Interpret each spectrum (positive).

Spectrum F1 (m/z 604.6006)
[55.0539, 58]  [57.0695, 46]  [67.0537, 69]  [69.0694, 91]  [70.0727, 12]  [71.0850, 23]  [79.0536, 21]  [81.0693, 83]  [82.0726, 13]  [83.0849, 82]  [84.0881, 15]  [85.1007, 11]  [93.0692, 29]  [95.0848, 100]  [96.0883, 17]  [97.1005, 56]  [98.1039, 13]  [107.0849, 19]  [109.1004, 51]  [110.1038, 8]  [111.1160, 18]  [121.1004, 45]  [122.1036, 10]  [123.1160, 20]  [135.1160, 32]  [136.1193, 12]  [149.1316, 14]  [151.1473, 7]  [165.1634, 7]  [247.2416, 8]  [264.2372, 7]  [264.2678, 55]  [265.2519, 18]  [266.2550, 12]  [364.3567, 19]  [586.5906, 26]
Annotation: Fragments are those of a ceramide. Mass fits Cer 18:1;O2/22:0, C40H79NO3, as [M+H-H2O]+. Elutes at 17.8 min.
Fragment ions: 165.1634 C12H21+ | 151.1473 C11H19+ | 149.1316 C11H17+ | 135.1160 C10H15+ | 123.1160 C9H15+ | 121.1004 C9H13+ | 111.1160 C8H15+ | 109.1004 C8H13+ | 107.0849 C8H11+ | 97.1005 C7H13+ | 95.0848 C7H11+ | 93.0692 C7H9+ | 85.1007 C6H13+ | 83.0849 C6H11+ | 81.0693 C6H9+ | 79.0536 C6H7+ | 71.0850 C5H11+ | 69.0694 C5H9+ | 67.0537 C5H7+ | 57.0695 C4H9+ | 55.0539 C4H7+

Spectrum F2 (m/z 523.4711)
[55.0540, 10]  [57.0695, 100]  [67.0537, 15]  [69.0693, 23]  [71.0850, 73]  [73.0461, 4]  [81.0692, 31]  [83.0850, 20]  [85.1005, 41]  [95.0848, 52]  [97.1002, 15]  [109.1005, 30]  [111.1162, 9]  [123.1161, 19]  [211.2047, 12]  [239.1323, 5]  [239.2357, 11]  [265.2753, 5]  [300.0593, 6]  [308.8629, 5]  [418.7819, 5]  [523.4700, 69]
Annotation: Likely formula C33H64O5 ([M+H-H2O]+, ion C33H63O4+). Class: Glycerolipids. Elutes at 17.9 min.
Fragment ions: 523.4700 precursor | 239.2357 C16H31O+ | 211.2047 C14H27O+ | 123.1161 C9H15+ | 111.1162 C8H15+ | 109.1005 C8H13+ | 97.1002 C7H13+ | 95.0848 C7H11+ | 85.1005 C6H13+ | 83.0850 C6H11+ | 81.0692 C6H9+ | 71.0850 C5H11+ | 69.0693 C5H9+ | 67.0537 C5H7+ | 57.0695 C4H9+ | 55.0540 C4H7+

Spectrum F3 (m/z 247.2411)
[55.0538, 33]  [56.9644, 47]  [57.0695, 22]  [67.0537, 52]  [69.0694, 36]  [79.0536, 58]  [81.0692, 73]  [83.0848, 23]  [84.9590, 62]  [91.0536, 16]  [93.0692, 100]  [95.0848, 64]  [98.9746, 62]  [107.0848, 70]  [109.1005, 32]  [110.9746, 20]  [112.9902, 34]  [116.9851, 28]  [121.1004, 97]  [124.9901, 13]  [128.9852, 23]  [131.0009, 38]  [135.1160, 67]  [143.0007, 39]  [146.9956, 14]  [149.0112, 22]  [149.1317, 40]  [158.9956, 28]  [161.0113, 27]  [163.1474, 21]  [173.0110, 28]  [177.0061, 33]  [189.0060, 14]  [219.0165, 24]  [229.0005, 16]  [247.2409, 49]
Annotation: The ion is C18H31+. May be an in-source fragment. Elutes at 18.3 min.
Fragment ions: 247.2409 precursor | 163.1474 C12H19+ loss of C6H12 | 149.1317 C11H17+ loss of C7H14 | 135.1160 C10H15+ | 121.1004 C9H13+ | 109.1005 C8H13+ | 107.0848 C8H11+ | 95.0848 C7H11+ | 93.0692 C7H9+ | 91.0536 C7H7+ | 83.0848 C6H11+ | 81.0692 C6H9+ | 79.0536 C6H7+ | 69.0694 C5H9+ | 67.0537 C5H7+ | 57.0695 C4H9+ | 55.0538 C4H7+

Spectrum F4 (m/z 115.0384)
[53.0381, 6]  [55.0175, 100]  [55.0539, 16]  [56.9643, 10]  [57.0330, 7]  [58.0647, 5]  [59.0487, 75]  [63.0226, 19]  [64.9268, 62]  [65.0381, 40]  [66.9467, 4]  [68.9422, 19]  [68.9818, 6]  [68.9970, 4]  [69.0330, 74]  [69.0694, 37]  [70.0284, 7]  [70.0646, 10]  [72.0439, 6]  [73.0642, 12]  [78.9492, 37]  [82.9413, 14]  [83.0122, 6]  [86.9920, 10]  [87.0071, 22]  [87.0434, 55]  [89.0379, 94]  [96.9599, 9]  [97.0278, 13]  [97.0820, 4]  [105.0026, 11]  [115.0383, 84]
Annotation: Likely formula C5H6O3 ([M+H]+, ion C5H7O3+). Elutes at 18.4 min.
Fragment ions: 115.0383 precursor | 97.0278 C5H5O2+ loss of H2O | 87.0434 C4H7O2+ loss of CO | 87.0071 C3H3O3+ loss of C2H4 | 83.0122 C4H3O2+ loss of CH4O | 69.0330 C4H5O+ loss of CH2O2 | 68.9970 C3HO2+ loss of C2H6O | 59.0487 C3H7O+ loss of C2O2 | 57.0330 C3H5O+ loss of C2H2O2 | 55.0175 C3H3O+ loss of C2H4O2 | 53.0381 C4H5+ loss of CH2O3
Candidates for C5H6O3 [M+H]+, with the chance of each: CC1=C(O)C(=O)CO1 (0.07) | 2-methoxy-2H-furan-5-one, COC1C=CC(=O)O1 (0.04) | 3-methoxy-2(5h)-furanone, COC1=CCOC1=O (0.04) | 4-Methoxy-2(5H)-furanone, COC1=CC(=O)OC1 (0.04) | something else (0.81)

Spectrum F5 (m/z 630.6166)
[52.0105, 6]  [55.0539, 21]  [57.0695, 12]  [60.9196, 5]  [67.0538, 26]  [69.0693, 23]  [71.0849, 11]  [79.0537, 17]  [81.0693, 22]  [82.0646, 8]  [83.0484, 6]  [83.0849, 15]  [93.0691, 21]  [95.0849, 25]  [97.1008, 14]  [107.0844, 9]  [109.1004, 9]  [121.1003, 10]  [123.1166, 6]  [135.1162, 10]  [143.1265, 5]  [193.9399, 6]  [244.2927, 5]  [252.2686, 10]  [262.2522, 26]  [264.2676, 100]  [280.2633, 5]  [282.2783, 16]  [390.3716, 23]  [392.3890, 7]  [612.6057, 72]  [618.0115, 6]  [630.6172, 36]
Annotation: Lipid: Cer 18:1;O2/24:1 (C42H81NO3, [M+H-H2O]+). Double-bond positions are not determined. Elutes at 17.8 min.
Fragment ions: 630.6172 precursor | 264.2676 C18H34N+ | 135.1162 C10H15+ | 123.1166 C9H15+ | 121.1003 C9H13+ | 109.1004 C8H13+ | 107.0844 C8H11+ | 97.1008 C7H13+ | 95.0849 C7H11+ | 93.0691 C7H9+ | 83.0849 C6H11+ | 83.0484 C5H7O+ | 82.0646 C5H8N+ | 81.0693 C6H9+ | 79.0537 C6H7+ | 71.0849 C5H11+ | 69.0693 C5H9+ | 67.0538 C5H7+ | 57.0695 C4H9+ | 55.0539 C4H7+

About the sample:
Organism: Homo sapiens
Mass spectrometer: Orbitrap Fusion Lumos
Sample: group: suite 1 material C; method: C18 HSS T3, positive mode; extract: cold ethanol protein precipitation; material: plasma (NIST RM 8231 suite)
Project: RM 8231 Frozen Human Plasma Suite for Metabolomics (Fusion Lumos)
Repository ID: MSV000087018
